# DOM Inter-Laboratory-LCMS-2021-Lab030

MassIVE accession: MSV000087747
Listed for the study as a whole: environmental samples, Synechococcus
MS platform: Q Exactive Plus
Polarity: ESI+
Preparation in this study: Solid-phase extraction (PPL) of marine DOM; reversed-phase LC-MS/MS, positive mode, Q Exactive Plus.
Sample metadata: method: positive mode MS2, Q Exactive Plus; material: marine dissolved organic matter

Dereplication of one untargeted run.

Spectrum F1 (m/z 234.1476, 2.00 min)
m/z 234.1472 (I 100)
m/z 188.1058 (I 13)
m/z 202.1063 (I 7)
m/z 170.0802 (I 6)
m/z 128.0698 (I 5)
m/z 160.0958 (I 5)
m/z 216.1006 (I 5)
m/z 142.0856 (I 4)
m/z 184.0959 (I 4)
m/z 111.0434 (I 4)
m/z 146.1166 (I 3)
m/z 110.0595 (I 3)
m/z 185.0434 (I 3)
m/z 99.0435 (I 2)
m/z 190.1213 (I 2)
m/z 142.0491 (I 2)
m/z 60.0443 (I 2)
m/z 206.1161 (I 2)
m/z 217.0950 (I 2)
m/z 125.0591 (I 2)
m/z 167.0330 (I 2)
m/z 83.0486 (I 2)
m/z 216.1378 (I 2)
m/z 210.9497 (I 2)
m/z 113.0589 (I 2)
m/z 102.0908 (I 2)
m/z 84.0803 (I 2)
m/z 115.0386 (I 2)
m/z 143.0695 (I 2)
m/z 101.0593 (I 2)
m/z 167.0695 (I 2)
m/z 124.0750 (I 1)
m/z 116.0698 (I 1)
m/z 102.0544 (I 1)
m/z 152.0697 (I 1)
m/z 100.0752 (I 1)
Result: Peaks explained: 188.1058 C12H14NO+, 142.0856 C7H12NO2+, 128.0698 C6H10NO2+. Ion formula C14H20NO2+; adduct and structure open. (p = 0.99)

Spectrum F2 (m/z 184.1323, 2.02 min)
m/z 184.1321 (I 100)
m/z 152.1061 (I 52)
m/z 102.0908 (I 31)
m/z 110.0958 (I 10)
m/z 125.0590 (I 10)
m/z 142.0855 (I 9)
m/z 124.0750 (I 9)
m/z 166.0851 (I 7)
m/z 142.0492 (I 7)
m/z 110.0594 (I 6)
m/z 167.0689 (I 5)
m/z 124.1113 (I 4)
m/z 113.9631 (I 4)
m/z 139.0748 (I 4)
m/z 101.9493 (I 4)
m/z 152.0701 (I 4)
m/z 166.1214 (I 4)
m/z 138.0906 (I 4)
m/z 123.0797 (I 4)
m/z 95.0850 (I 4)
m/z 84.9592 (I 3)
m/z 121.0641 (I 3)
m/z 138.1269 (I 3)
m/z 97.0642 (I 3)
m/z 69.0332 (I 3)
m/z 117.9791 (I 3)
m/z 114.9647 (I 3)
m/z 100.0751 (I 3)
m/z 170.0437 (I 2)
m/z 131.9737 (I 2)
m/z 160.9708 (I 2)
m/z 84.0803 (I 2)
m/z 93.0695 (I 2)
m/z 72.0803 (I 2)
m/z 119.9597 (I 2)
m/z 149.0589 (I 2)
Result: Fragment formulas: 152.1061 C9H14NO+, 102.0908 C5H12NO+. Ion formula C10H18NO2+; adduct and structure open. (p = 0.99)

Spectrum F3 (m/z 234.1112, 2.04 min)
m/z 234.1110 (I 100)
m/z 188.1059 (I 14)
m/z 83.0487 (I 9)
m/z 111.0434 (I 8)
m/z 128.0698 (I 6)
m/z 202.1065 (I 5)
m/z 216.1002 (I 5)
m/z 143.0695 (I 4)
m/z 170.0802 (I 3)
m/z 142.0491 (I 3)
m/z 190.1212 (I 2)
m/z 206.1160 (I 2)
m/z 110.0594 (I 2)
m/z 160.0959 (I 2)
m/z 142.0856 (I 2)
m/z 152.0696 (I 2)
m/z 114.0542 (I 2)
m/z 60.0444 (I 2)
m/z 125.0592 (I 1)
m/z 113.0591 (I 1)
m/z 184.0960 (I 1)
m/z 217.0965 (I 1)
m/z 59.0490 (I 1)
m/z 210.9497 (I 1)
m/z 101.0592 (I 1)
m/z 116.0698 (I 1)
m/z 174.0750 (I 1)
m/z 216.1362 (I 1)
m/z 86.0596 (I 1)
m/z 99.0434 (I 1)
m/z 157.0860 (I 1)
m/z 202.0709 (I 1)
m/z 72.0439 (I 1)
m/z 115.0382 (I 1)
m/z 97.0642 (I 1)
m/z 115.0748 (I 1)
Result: Main product ions: 188.1059 C12H14NO+, 111.0434 C6H7O2+, 83.0487 C5H7O+. Ion formula C13H16NO3+; adduct and structure open. (p = 0.99)

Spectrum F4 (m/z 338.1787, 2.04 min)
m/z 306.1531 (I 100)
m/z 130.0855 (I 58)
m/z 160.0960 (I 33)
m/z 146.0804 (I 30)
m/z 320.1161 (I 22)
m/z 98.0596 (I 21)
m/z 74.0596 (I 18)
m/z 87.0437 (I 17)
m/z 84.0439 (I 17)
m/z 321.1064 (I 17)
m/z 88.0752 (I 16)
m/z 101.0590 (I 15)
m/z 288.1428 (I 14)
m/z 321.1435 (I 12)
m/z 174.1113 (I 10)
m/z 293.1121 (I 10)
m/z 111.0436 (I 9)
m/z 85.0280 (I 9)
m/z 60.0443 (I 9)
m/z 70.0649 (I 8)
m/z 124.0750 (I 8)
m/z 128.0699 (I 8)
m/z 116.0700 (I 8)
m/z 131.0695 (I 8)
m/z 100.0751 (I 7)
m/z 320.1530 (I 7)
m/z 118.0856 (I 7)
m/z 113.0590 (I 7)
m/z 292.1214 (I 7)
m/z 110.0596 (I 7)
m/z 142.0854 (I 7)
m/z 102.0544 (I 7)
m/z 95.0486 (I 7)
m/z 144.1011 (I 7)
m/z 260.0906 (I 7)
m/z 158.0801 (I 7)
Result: Fragments: 306.1531 C13H24NO7+, 160.0960 C7H14NO3+, 146.0804 C6H12NO3+, 130.0855 C6H12NO2+. Likely formula C14H27NO8 ([M+H]+, ion C14H28NO8+). (p = 0.92)

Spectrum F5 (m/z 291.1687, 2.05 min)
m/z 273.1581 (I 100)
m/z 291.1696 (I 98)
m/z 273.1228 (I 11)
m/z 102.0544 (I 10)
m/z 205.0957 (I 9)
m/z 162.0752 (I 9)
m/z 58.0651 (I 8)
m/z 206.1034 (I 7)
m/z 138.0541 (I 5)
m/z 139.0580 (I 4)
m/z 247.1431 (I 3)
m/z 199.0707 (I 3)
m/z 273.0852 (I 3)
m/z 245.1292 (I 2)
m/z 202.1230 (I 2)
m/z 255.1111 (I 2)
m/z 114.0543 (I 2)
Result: Assigned ions: 273.1581 C16H21N2O2+, 102.0544 C4H8NO2+. Likely formula C16H22N2O3 ([M+H]+, ion C16H23N2O3+). (p = 0.78)

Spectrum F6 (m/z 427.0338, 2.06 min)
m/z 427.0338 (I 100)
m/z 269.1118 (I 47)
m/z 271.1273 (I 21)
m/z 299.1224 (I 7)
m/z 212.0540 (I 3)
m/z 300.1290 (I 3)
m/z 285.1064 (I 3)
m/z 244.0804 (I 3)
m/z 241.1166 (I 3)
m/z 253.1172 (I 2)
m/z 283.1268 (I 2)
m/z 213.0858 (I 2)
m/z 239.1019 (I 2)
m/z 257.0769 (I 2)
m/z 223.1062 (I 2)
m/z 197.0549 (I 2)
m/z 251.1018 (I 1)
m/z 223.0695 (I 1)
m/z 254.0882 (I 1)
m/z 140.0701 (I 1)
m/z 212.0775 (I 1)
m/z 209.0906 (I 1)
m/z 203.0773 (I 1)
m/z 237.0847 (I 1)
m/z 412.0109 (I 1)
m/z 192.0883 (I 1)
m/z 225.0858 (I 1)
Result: Not annotated.

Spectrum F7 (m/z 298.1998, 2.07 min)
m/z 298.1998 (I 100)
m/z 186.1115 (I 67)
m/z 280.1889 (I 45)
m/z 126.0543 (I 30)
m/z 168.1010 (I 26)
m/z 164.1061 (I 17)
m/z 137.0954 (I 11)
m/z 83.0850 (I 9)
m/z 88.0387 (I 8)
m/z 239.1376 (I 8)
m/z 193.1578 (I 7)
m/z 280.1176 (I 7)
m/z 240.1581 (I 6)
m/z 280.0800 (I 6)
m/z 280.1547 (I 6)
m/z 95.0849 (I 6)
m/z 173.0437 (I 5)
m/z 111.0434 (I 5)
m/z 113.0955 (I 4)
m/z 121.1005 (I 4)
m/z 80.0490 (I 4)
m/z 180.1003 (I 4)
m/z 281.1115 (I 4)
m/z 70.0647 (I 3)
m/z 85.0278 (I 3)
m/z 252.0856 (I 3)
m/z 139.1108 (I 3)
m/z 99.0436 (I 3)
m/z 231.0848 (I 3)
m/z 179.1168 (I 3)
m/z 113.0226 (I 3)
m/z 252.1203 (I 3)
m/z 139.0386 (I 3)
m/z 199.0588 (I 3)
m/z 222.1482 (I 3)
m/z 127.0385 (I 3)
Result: Peaks explained: 280.1889 C16H26NO3+, 186.1115 C9H16NO3+, 168.1010 C9H14NO2+, 126.0543 C6H8NO2+. Ion formula C16H28NO4+; adduct and structure open. (p = 1.00)

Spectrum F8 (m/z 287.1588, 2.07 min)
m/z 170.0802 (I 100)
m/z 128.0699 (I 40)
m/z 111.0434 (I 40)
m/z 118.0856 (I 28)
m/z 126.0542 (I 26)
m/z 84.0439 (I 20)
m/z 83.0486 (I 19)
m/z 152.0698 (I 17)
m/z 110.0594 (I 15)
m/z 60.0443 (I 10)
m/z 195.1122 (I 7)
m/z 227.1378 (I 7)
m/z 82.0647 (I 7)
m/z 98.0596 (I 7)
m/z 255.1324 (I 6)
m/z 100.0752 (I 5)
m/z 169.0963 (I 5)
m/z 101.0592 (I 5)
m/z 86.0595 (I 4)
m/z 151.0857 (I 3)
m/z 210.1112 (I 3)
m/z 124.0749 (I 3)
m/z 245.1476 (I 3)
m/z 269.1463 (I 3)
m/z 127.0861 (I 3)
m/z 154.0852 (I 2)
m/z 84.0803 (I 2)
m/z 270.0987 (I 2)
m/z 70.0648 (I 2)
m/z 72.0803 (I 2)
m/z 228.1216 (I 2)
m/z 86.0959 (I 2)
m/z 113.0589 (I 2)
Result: Ion formula C13H23N2O5+; adduct and structure open. (p = 0.98)
